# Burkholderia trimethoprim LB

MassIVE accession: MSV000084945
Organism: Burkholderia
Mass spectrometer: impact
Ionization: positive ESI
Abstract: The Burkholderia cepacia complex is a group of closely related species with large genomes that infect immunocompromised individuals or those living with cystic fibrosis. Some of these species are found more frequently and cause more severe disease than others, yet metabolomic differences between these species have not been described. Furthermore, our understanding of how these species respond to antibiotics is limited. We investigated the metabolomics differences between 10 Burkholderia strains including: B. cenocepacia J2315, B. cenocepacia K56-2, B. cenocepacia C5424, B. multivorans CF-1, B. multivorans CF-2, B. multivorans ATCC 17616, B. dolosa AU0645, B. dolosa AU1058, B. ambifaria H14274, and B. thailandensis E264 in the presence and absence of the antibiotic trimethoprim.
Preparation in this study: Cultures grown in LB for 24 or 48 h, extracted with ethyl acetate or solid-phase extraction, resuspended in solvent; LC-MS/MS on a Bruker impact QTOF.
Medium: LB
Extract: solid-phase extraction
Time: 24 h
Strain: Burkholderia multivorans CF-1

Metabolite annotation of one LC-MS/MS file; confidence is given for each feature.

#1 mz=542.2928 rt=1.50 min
[244.1289,1000] <C10H18N3O4+>
[542.2925,506] <precursor>
[147.0762,321] <C5H11N2O3+>
[70.0650,238] <C4H8N+>
[186.0876,173] <C7H12N3O3+>
[244.1647,149] <C11H22N3O3+>
[155.0811,142] <C7H11N2O2+>
[168.0763,127] <C7H10N3O2+>
[245.1320,121]
[158.0922,116] <C6H12N3O2+>
[127.0867,112] <C6H11N2O+>
[86.0966,91] <C5H12N+>
[130.0500,78] <C5H8NO3+>
[299.1711,75] <C13H23N4O4+>
ID: Likely formula C23H39N7O8 ([M+H]+, ion C23H40N7O8+). Confidence 0.97.
Ranked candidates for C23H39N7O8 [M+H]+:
CC(C)CC(NC(=O)CNC(=O)C(N)CCC(N)=O)C(=O)N1CCCC1C(=O)NC(CCC(N)=O)C(=O)O (in silico), p=10%
CCC(C)C(NC(=O)CNC(=O)C(N)CCC(N)=O)C(=O)N1CCCC1C(=O)NC(CCC(N)=O)C(=O)O (in silico), p=3%
not listed, p=87%

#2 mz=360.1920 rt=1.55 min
[245.1284,1000] <C14H17N2O2+ (loss of C5H9NO2)>
[70.0653,934] <C4H8N+>
[360.1929,730] <precursor>
[217.1334,677] <C13H17N2O+ (loss of C6H9NO3)>
[116.0705,417] <C5H10NO2+>
[120.0805,396] <C8H10N+>
[229.1547,330] <C11H21N2O3+ (loss of C8H5NO)>
[263.1396,251] <C14H19N2O3+ (loss of C5H7NO)>
[246.1315,145]
[218.1368,101]
[104.0534,92]
[229.1006,65] <C18H13+ (loss of CH13N3O4)>
[71.0679,59]
[98.0605,29]
ID: The ion is C19H26N3O4+. May be an in-source fragment. Confidence 0.91.

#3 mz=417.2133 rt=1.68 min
[127.0864,1000] <C6H11N2O+>
[302.1494,717] <C16H20N3O3+ (loss of C5H9NO2)>
[155.0813,660] <C7H11N2O2+>
[70.0651,505] <C4H8N+>
[417.2115,389] <precursor>
[120.0803,241] <C8H10N+>
[219.1103,194]
[116.0703,178] <C5H10NO2+>
[263.1387,141] <C14H19N2O3+ (loss of C7H10N2O2)>
[159.0915,118] <C10H11N2+>
[303.1523,115]
[274.1548,111] <C15H20N3O2+ (loss of C6H9NO3)>
[128.0892,59]
[284.1388,57] <C16H18N3O2+ (loss of C5H11NO3)>
ID: Likely formula C21H28N4O5 ([M+H]+, ion C21H29N4O5+). Likely class: Polypeptides. Confidence 0.98.
Ranked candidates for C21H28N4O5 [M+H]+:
NCC(=O)N1CCCC1C(=O)NC(Cc1ccccc1)C(=O)N1CCCC1C(=O)O (in silico), p=21%
not listed, p=79%

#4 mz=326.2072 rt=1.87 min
[70.0652,1000] <C4H8N+>
[211.1439,890] <C11H19N2O2+ (loss of C5H9NO2)>
[183.1490,678] <C10H19N2O+ (loss of C6H9NO3)>
[116.0704,500] <C5H10NO2+>
[229.1546,274] <C11H21N2O3+ (loss of C5H7NO)>
[326.2069,254] <precursor>
[86.0965,159] <C5H12N+>
[212.1472,100]
[184.1521,68]
[71.0689,46]
[72.0808,36]
[197.1279,33]
[213.1582,32]
[117.0740,25]
ID: Likely formula C16H27N3O4 ([M+H]+, ion C16H28N3O4+). Confidence 1.00.
Ranked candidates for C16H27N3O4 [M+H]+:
Pro-Leu-Pro, CC(C)CC(NC(=O)C1CCCN1)C(=O)N1CCCC1C(=O)O, p=21%
Pro-Ile-Pro, CCC(C)C(NC(=O)C1CCCN1)C(=O)N1CCCC1C(=O)O, p=18%
not listed, p=61%

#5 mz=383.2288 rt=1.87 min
[383.2287,1000] <precursor>
[70.0650,840] <C4H8N+>
[229.1544,758] <C11H21N2O3+ (loss of C7H10N2O2)>
[127.0862,433] <C6H11N2O+>
[155.0819,302] <C7H11N2O2+>
[286.1757,239] <C13H24N3O4+ (loss of C5H7NO)>
[110.0714,176] <C5H8N3+>
[244.1647,112] <C11H22N3O3+ (loss of C7H9NO2)>
[215.1383,95] <C10H19N2O3+ (loss of C8H12N2O2)>
[230.1584,88]
[312.0402,72]
[84.0444,58] <C4H6NO+>
[86.0963,57] <C5H12N+>
[259.0737,50]
ID: Likely formula C18H30N4O5 ([M+H]+, ion C18H31N4O5+). Confidence 0.97.
